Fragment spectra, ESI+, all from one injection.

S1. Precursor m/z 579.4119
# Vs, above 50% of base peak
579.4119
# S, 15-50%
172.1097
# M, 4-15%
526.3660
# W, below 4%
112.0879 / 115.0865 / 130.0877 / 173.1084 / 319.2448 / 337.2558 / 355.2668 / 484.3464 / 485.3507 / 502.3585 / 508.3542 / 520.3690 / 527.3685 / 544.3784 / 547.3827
Ion C31H55N4O6+, likely [M+H]+ of C31H54N4O6; structure open. Likely class: Steroids and steroid derivatives. Estimated probability 0.91. Observed at 3.8 min.
Candidates for C31H54N4O6 [M+H]+, with the chance of each: COC(=O)C(CCCNC(=N)N)NC(=O)CCC(C)C1CCC2C3C(O)C(O)C4CC(O)CCC4(C)C3CCC12C (in silico): 14%; something else: 86%
Annotated peaks: 112.0879: C5H10N3+; 115.0865: C5H11N2O+; 130.0877: C6H12NO2+; 172.1097: C7H14N3O2+; 173.1084: C11H13N2+; 355.2668: C24H35O2+; 484.3464: C30H46NO4+ (CH9N3O2 lost); 485.3507: C28H45N4O3+ (C3H10O3 lost); 502.3585: C30H48NO5+ (CH7N3O lost); 520.3690: C30H50NO6+ (CH5N3 lost); 526.3660: C31H48N3O4+ (2 H2O + NH3 lost); 544.3784: C31H50N3O5+ (H2O + NH3 lost); 579.4119: C31H55N4O6+ (precursor)

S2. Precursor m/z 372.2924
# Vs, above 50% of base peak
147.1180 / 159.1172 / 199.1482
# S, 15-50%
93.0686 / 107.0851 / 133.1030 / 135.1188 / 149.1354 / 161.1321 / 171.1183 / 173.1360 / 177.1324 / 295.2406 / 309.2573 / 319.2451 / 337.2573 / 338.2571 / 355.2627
Ion formula C24H38NO2+; adduct and structure open. Likely class: Steroids and steroid derivatives. Estimated probability 0.99. Observed at 4.3 min.
Candidates for C24H41NO4 [M+H-2H2O]+, with the chance of each: CC(CCC(N)=O)C1CCC2C3C(O)C(O)C4CC(O)CCC4(C)C3CCC12C (in silico): 11%; something else: 89%
Annotated peaks: 107.0851: C8H11+; 133.1030: C10H13+; 135.1188: C10H15+; 147.1180: C11H15+; 159.1172: C12H15+; 171.1183: C13H15+; 199.1482: C15H19+; 309.2573: C23H33+ (CH5NO2 lost); 319.2451: C24H31+ (2 H2O + NH3 lost); 337.2573: C24H33O+ (H2O + NH3 lost); 355.2627: C24H35O2+ (NH3 lost)

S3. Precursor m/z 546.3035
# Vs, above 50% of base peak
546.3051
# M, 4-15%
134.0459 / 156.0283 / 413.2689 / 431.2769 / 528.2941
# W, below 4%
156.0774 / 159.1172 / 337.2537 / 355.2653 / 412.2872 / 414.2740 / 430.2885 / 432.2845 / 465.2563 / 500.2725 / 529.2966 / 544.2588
Asp-CA, CC(CCC(=O)NC(CC(=O)O)C(=O)O)C1CCC2C3C(O)CC4CC(O)CCC4(C)C3CC(O)C12C or a close isomer (C28H45NO8, [M+Na]+). Likely class: Steroids and steroid derivatives. Estimated probability 0.92. Observed at 4.1 min.
Annotated peaks: 134.0459: C4H8NO4+; 156.0283: C4H7NNaO4+; 159.1172: C12H15+; 431.2769: C24H40NaO5+; 528.2941: C28H43NNaO7+ (H2O lost); 546.3051: C28H45NNaO8+ (precursor)

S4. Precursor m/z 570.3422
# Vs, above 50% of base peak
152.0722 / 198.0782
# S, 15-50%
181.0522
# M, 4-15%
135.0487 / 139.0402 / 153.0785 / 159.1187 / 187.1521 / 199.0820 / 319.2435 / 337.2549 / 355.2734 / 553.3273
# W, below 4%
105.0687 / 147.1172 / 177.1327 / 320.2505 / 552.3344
Ion formula C33H48NO7+; adduct and structure open. Likely class: Steroids and steroid derivatives. Estimated probability 0.99. Observed at 4.3 min.
Annotated peaks: 139.0402: C7H7O3+; 152.0722: C8H10NO2+; 159.1187: C12H15+; 181.0522: C9H9O4+; 198.0782: C9H12NO4+; 319.2435: C24H31+; 337.2549: C24H33O+

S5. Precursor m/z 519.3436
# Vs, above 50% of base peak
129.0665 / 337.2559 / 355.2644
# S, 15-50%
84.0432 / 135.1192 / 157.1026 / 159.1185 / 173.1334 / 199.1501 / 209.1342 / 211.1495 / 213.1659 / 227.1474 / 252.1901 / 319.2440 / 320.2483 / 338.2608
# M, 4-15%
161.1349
Gln-aMCA, C29H48N2O7, [M+H-H2O]+, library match (level 2). SMILES CC(CCC(=O)NC(CCC(N)=O)C(=O)O)C1CCC2C3C(O)C(O)C4CC(O)CCC4(C)C3CCC12C. Observed at 4.3 min.
Annotated peaks: 129.0665: C5H9N2O2+; 135.1192: C10H15+; 157.1026: C12H13+; 159.1185: C12H15+; 161.1349: C12H17+; 173.1334: C13H17+; 199.1501: C15H19+; 209.1342: C16H17+; 211.1495: C16H19+; 213.1659: C16H21+; 337.2559: C24H33O+

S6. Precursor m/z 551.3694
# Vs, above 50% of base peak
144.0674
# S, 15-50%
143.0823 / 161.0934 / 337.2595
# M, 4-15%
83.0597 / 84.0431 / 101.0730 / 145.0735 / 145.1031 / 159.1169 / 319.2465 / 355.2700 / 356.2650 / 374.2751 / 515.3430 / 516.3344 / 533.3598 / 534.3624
Level 3: related to the [M+H]+ ion of Gln-aMCA, CC(CCC(=O)NC(CCC(N)=O)C(=O)O)C1CCC2C3C(O)C(O)C4CC(O)CCC4(C)C3CCC12C, with +CH2 (+14.0157 Da). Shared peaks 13, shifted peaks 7. Ion C30H51N2O7+, neutral C30H50N2O7. Treat the relationship as a lead only. Observed at 4.2 min.
Annotated peaks: 83.0597: C4H7N2+; 101.0730: C4H9N2O+; 143.0823: C6H11N2O2+; 144.0674: C6H10NO3+; 145.1031: C11H13+; 159.1169: C12H15+; 161.0934: C6H13N2O3+; 337.2595: C17H37O6+; 533.3598: C30H49N2O6+ (H2O lost)

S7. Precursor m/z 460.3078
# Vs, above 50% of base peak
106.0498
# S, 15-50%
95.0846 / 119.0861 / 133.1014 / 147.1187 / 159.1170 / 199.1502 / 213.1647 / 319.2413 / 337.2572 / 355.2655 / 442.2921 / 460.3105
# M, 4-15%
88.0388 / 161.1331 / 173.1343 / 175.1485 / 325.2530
Ion formula C27H42NO5+; adduct and structure open. Likely class: Steroids and steroid derivatives. Estimated probability 0.99. Observed at 4.0 min.
Annotated peaks: 88.0388: C3H6NO2+; 106.0498: C3H8NO3+; 119.0861: C9H11+; 133.1014: C10H13+; 147.1187: C11H15+; 159.1170: C12H15+; 161.1331: C12H17+; 173.1343: C13H17+; 175.1485: C13H19+; 199.1502: C15H19+; 213.1647: C16H21+; 325.2530: C23H33O+; 337.2572: C24H33O+; 355.2655: C24H35O2+; 460.3105: C27H42NO5+ (precursor)

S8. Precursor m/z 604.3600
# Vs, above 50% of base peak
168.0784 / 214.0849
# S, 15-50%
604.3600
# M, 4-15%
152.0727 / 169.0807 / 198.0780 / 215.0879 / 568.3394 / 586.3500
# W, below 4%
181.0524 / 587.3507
Ion C32H50N3O8+, likely [M+H]+ of C32H49N3O8; structure open. Likely class: Steroids and steroid derivatives. Estimated probability 0.95. Observed at 4.4 min.
Annotated peaks: 152.0727: C8H10NO2+; 168.0784: C7H10N3O2+; 198.0780: C9H12NO4+; 214.0849: C8H12N3O4+; 568.3394: C32H46N3O6+ (2 H2O lost); 586.3500: C32H48N3O7+ (H2O lost); 604.3600: C32H50N3O8+ (precursor)

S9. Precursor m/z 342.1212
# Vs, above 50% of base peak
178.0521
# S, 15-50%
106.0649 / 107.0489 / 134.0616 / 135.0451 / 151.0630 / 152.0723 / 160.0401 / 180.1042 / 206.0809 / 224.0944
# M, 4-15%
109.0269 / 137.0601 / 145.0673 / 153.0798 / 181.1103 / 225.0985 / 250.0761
Ion C15H20NO8+, likely [M+H]+ of C15H19NO8; structure open. Estimated probability 0.93. Observed at 3.6 min.
Annotated peaks: 106.0649: C7H8N+; 107.0489: C7H7O+; 134.0616: C8H8NO+; 135.0451: C8H7O2+; 137.0601: C8H9O2+; 145.0673: C10H9O+; 152.0723: C8H10NO2+; 160.0401: C9H6NO2+; 178.0521: C9H8NO3+; 180.1042: C10H14NO2+; 206.0809: C11H12NO3+; 224.0944: C11H14NO4+

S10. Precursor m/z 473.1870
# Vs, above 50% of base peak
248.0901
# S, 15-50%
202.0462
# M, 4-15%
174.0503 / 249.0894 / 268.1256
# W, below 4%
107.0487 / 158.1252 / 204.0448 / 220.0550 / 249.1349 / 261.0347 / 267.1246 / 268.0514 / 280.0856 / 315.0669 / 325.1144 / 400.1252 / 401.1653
No annotation. Observed at 3.7 min.

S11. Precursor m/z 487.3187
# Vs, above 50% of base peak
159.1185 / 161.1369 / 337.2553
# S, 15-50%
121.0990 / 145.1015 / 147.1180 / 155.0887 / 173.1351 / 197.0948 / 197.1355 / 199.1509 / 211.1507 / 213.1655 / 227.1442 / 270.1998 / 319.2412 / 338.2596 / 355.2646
Ion C28H43N2O5+, likely [M+H-2H2O]+ of C28H46N2O7; structure open. Likely class: Steroids and steroid derivatives. Estimated probability 0.88. Observed at 4.2 min.
Candidates, with the chance of each: Asn-aMCA, CC(CCC(=O)NC(CC(N)=O)C(=O)O)C1CCC2C3C(O)C(O)C4CC(O)CCC4(C)C3CCC12C as [M+H-2H2O]+ (in silico): 12%; 7-oxoargininolithocholic acid, CC(CCC(=O)NC(CC(N)=O)C(=O)O)C1CCC2C3C(=O)CC4CC(O)CCC4(C)C3CCC12C as [M+H-H2O]+: 9%; something else: 79%
Annotated peaks: 121.0990: C4H13N2O2+; 145.1015: C11H13+; 147.1180: C11H15+; 159.1185: C12H15+; 173.1351: C13H17+; 197.0948: C9H13N2O3+; 197.1355: C15H17+; 199.1509: C15H19+; 211.1507: C16H19+; 213.1655: C16H21+; 227.1442: C16H19O+; 319.2412: C19H31N2O2+; 337.2553: C24H33O+

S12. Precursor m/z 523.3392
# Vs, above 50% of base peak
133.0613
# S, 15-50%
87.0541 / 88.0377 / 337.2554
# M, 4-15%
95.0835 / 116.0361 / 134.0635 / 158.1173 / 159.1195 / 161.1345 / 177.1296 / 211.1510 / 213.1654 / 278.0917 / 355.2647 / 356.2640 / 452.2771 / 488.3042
Ion C28H47N2O7+, likely [M+H]+ of C28H46N2O7; structure open. Likely class: Steroids and steroid derivatives. Estimated probability 0.93. Observed at 3.8 min.
Annotated peaks: 116.0361: C4H6NO3+; 133.0613: C4H9N2O3+; 158.1173: C8H16NO2+; 161.1345: C12H17+; 177.1296: C12H17O+; 211.1510: C16H19+; 213.1654: C16H21+; 356.2640: C23H34NO2+; 488.3042: C28H42NO6+ (H2O + NH3 lost)

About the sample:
MS platform: maXis
Material: synthetic conjugated bile acid mixture (bile acids CA, CDCA, DCA, HDCA, UDCA, muricholic acids with amino acids)
Method: maXis Q-ToF LC-MS/MS
Run type: standard
Data set: Synthetic Conjugated Bile Acid Mixtures qtof
